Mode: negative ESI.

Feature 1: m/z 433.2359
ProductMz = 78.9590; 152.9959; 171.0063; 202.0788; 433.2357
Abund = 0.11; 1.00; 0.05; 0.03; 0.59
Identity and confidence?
C21H38O7P-; most likely C21H39O7P as [M-H]-. No structure assigned. Class: Glycerophospholipids.

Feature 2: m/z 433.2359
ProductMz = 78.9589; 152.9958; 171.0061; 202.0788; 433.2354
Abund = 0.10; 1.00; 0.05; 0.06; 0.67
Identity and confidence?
C21H38O7P-; most likely C21H39O7P as [M-H]-. No structure assigned. Class: Glycerophospholipids.

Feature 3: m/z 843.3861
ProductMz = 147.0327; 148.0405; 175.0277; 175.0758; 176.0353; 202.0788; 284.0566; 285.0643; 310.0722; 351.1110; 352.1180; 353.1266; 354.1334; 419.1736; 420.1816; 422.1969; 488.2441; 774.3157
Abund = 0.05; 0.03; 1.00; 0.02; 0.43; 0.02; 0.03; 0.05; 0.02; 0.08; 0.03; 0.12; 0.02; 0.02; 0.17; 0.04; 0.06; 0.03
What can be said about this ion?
No confident match or formula.

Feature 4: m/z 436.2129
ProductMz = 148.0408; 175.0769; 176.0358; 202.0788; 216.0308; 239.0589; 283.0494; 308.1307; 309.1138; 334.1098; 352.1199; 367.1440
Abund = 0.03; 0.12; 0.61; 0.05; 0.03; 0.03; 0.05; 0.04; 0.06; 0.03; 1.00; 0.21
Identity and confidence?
C26H30NO5-; most likely C26H31NO5 as [M-H]-. No structure assigned.

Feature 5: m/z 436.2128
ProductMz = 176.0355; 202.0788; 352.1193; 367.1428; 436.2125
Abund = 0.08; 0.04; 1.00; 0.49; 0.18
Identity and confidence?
C26H30NO5-; most likely C26H31NO5 as [M-H]-. No structure assigned.

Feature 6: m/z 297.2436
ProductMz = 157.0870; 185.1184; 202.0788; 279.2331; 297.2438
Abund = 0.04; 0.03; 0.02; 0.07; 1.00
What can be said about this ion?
Ion formula C18H33O3-; adduct and structure open. Class: Fatty Acyls.

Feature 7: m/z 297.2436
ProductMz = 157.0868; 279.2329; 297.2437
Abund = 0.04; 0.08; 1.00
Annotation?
Ion formula C18H33O3-; adduct and structure open. Class: Fatty Acyls.

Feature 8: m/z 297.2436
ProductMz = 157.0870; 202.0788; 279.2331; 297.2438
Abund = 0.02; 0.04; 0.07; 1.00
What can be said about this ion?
Ion formula C18H33O3-; adduct and structure open. Class: Fatty Acyls.

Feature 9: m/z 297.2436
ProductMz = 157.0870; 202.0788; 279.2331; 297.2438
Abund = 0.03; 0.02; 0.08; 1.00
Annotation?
Ion formula C18H33O3-; adduct and structure open. Class: Fatty Acyls.

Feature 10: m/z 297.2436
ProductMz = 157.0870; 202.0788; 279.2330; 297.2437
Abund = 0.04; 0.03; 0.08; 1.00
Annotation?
Ion formula C18H33O3-; adduct and structure open. Class: Fatty Acyls.

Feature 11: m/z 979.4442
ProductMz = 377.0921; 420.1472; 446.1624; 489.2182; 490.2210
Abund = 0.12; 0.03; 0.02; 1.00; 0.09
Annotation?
Ion formula C64H59N4O6-; adduct and structure open. Class: Prenol lipids. This ion alone may not settle the call.

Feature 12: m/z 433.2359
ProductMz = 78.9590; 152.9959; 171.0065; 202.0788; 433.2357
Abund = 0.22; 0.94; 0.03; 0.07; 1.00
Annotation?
C21H38O7P-; most likely C21H39O7P as [M-H]-. No structure assigned. Class: Glycerophospholipids.
